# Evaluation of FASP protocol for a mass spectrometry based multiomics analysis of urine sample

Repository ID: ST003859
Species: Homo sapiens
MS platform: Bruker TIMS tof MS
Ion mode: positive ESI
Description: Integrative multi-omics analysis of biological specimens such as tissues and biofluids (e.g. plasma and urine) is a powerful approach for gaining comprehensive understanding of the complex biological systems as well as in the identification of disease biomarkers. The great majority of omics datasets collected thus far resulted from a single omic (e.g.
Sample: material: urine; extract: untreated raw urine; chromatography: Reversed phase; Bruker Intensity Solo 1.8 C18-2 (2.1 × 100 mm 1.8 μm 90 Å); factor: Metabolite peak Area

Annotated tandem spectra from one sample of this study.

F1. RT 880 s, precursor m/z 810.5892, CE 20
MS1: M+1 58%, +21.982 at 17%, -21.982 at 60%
{"mz_array": [98.982, 124.998, 146.979, 166.061, 184.070, 185.074, 207.996, 626.575, 808.572, 810.590], "intensity_array": [21, 99, 60, 33, 999, 43, 27, 44, 53, 215], "assignment": ["", "C2H6O4P+", "", "", "C5H15NO4P+", "", "", "", "", "precursor"]}
Likely formula C46H84NO8P ([M+H]+, ion C46H85NO8P+). Likely class: Glycerophospholipids.

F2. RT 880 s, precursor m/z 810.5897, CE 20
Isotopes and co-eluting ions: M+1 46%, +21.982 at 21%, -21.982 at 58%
{"mz_array": [86.096, 124.997, 146.979, 184.071, 185.073, 626.579, 808.569, 810.588], "intensity_array": [24, 27, 59, 999, 48, 22, 59, 162], "assignment": ["", "", "", "C5H15NO4P+", "", "", "", "precursor"]}
Likely formula C46H84NO8P ([M+H]+, ion C46H85NO8P+). Likely class: Glycerophospholipids.

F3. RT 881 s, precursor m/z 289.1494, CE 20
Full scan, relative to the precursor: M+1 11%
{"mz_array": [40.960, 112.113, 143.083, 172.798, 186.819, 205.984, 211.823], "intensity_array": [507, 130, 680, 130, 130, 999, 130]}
No confident match or formula.

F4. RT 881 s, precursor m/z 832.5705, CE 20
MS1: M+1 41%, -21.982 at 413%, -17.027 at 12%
{"mz_array": [69.069, 134.998, 146.979, 152.023, 165.161, 184.070, 282.276, 341.297, 392.311, 556.925, 649.508, 650.513, 650.579, 651.519, 652.593, 653.585, 669.644, 670.815, 782.563, 790.610, 830.653, 832.573], "intensity_array": [363, 234, 428, 253, 214, 856, 240, 195, 260, 195, 759, 272, 551, 234, 409, 208, 324, 227, 260, 221, 201, 999], "assignment": ["C5H9+", "", "", "", "", "", "C18H36NO+", "", "", "", "", "", "", "", "", "", "", "", "", "", "", "precursor"]}
Ion formula C46H84NNaO8P+; adduct and structure open. Likely class: Glycerophospholipids. Another ion of the same compound would help confirm this.

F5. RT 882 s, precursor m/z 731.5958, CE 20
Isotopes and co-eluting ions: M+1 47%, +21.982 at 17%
{"mz_array": [49.958, 60.082, 86.096, 104.107, 113.155, 124.999, 145.079, 184.071, 185.072, 204.084, 337.266, 483.586, 729.579, 731.594], "intensity_array": [43, 25, 23, 45, 21, 54, 33, 999, 61, 65, 27, 27, 67, 190], "assignment": ["", "", "", "C5H14NO+", "", "", "", "C5H15NO4P+", "", "", "", "", "", "precursor"]}
Ion formula C41H84N2O6P+; adduct and structure open. Likely class: Sphingolipids.

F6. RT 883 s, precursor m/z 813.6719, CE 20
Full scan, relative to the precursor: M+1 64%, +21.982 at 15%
{"mz_array": [124.998, 184.071, 185.073, 811.595, 811.663, 813.672], "intensity_array": [70, 999, 62, 27, 50, 182], "assignment": ["", "C5H15NO4P+", "", "", "", "precursor"]}
Lipid SM 42:2;O2 (C47H93N2O6P, [M+H]+); chains and positions are not fixed.

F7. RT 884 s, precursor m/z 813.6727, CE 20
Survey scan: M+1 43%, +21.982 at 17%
{"mz_array": [124.996, 184.071, 185.073, 811.595, 811.654, 813.673], "intensity_array": [25, 999, 89, 52, 53, 199], "assignment": ["", "C5H15NO4P+", "", "", "", "precursor"]}
Lipid SM 42:2;O2 (C47H93N2O6P, [M+H]+); chains and positions are not fixed.

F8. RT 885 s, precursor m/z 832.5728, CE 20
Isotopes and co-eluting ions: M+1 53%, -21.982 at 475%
{"mz_array": [57.071, 124.935, 142.946, 151.146, 184.070, 187.145, 308.096, 398.065, 649.506, 650.566, 650.590, 651.519, 652.531, 652.593, 652.648, 668.642, 742.749, 743.187, 747.480, 776.578, 830.560, 832.574], "intensity_array": [303, 400, 262, 344, 999, 289, 317, 255, 668, 544, 262, 276, 282, 551, 262, 262, 262, 331, 400, 303, 551, 951], "assignment": ["C4H9+", "", "", "", "", "", "", "", "", "", "", "", "", "", "", "", "", "", "", "", "", "precursor"]}
Ion formula C46H84NNaO8P+; adduct and structure open. Likely class: Glycerophospholipids. Another ion of the same compound would help confirm this.

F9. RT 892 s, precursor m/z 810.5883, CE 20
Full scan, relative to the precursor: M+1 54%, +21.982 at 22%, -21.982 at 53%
{"mz_array": [124.998, 146.981, 184.071, 185.074, 626.574, 749.498, 808.571, 810.589], "intensity_array": [53, 26, 999, 31, 21, 38, 27, 211], "assignment": ["C2H6O4P+", "", "C5H15NO4P+", "", "", "", "", "precursor"]}
Likely formula C46H84NO8P ([M+H]+, ion C46H85NO8P+). Likely class: Glycerophospholipids.

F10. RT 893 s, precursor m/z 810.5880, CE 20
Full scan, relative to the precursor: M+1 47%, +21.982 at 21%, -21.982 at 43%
{"mz_array": [60.080, 86.095, 124.997, 184.071, 184.099, 625.511, 626.577, 627.526, 781.542, 808.573, 810.589], "intensity_array": [20, 23, 24, 999, 21, 27, 26, 21, 20, 46, 141], "assignment": ["", "", "", "C5H15NO4P+", "", "", "", "", "", "", "precursor"]}
Likely formula C46H84NO8P ([M+H]+, ion C46H85NO8P+). Likely class: Glycerophospholipids.

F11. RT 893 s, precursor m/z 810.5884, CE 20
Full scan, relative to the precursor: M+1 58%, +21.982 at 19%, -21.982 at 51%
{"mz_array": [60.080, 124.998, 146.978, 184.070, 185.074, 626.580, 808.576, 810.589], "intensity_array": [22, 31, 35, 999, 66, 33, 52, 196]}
Ion formula C46H85NO8P+; adduct and structure open. Likely class: Glycerophospholipids.

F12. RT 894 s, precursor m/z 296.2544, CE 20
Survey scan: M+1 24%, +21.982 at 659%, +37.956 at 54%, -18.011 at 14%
{"mz_array": [41.038, 43.017, 46.037, 53.038, 54.006, 55.053, 67.054, 81.939, 100.099, 108.103, 135.116, 199.899, 203.141, 210.013, 233.890, 238.136, 245.255], "intensity_array": [406, 677, 479, 677, 94, 364, 999, 94, 94, 94, 427, 94, 291, 94, 94, 239, 94], "assignment": ["C3H5+", "C2H3O+", "", "C4H5+", "", "C4H7+", "C5H7+", "", "", "", "C10H15+", "", "", "", "", "", ""]}
Ion formula C16H35NNaO2+; adduct and structure open. Another ion of the same compound would help confirm this.

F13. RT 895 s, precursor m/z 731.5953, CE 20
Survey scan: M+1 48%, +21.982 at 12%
{"mz_array": [112.036, 124.999, 135.000, 144.064, 149.091, 184.071, 185.074, 204.085, 220.056, 341.301, 370.353, 415.302, 443.307, 603.529, 659.364, 729.579, 729.606, 731.597], "intensity_array": [43, 24, 27, 27, 34, 999, 27, 31, 37, 23, 22, 22, 20, 24, 89, 35, 22, 176], "assignment": ["", "", "", "", "", "C5H15NO4P+", "", "", "", "", "", "", "", "", "", "", "", "precursor"]}
Ion formula C41H84N2O6P+; adduct and structure open.

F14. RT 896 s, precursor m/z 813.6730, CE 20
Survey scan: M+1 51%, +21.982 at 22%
{"mz_array": [124.998, 184.071, 185.075, 186.075, 811.593, 811.661, 813.672], "intensity_array": [44, 999, 51, 30, 36, 38, 152], "assignment": ["", "C5H15NO4P+", "", "", "", "", "precursor"]}
Lipid SM 42:2;O2 (C47H93N2O6P, [M+H]+); chains and positions are not fixed.

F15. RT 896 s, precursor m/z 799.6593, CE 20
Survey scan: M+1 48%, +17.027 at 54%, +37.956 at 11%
{"mz_array": [55.052, 60.082, 86.094, 98.982, 124.997, 163.014, 184.070, 185.074, 193.192, 321.864, 369.343, 463.324, 496.238, 599.580, 605.538, 640.569, 756.562, 762.258, 776.580, 783.564, 788.587, 799.657], "intensity_array": [32, 63, 44, 43, 73, 53, 999, 75, 29, 44, 38, 43, 34, 37, 35, 31, 41, 30, 38, 57, 33, 88], "assignment": ["", "C3H10N+", "C5H12N+", "H4O4P+", "C4HN2O3+", "", "C5H15NO4P+", "", "", "", "", "C23H48N2O5P+", "", "", "", "", "", "", "", "", "", "precursor"]}
[M+H]+ of SM 41:2;O2, C46H91N2O6P (rule-based lipid annotation).

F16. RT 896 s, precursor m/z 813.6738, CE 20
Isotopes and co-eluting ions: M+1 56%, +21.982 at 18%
{"mz_array": [124.998, 184.070, 185.074, 811.590, 811.658, 813.674], "intensity_array": [33, 999, 51, 42, 34, 165], "assignment": ["", "C5H15NO4P+", "", "", "", "precursor"]}
Lipid SM 42:2;O2 (C47H93N2O6P, [M+H]+); chains and positions are not fixed.

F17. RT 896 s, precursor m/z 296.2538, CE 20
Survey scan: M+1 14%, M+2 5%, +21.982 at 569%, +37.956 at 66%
{"mz_array": [41.037, 43.054, 55.016, 55.054, 57.070, 71.084, 84.043, 115.061, 132.108, 137.963, 153.125, 192.991, 270.260, 278.759, 279.232, 282.050], "intensity_array": [525, 886, 268, 443, 999, 598, 350, 93, 93, 360, 494, 93, 93, 93, 391, 93], "assignment": ["C3H5+", "C3H7+", "", "C4H7+", "C4H9+", "C5H11+", "", "", "", "", "", "", "", "", "", ""]}
Ion formula C16H35NNaO2+; adduct and structure open. Another ion of the same compound would help confirm this.

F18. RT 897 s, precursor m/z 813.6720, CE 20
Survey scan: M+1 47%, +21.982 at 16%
{"mz_array": [184.071, 185.074, 811.592, 811.655, 813.671], "intensity_array": [999, 77, 41, 60, 158], "assignment": ["C5H15NO4P+", "", "", "", "precursor"]}
Lipid SM 42:2;O2 (C47H93N2O6P, [M+H]+); chains and positions are not fixed.

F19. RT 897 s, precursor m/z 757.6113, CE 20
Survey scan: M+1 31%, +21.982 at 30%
{"mz_array": [124.998, 184.070, 185.073, 757.609], "intensity_array": [62, 999, 68, 34], "assignment": ["", "C5H15NO4P+", "", ""]}
Likely formula C43H85N2O6P ([M+H]+, ion C43H86N2O6P+). Likely class: Sphingolipids.

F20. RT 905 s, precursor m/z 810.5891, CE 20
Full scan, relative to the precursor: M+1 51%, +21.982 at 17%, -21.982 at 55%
{"mz_array": [184.071, 185.073, 808.575, 810.589], "intensity_array": [999, 39, 42, 159], "assignment": ["C5H15NO4P+", "", "", "precursor"]}
Likely formula C46H84NO8P ([M+H]+, ion C46H85NO8P+). Likely class: Glycerophospholipids.
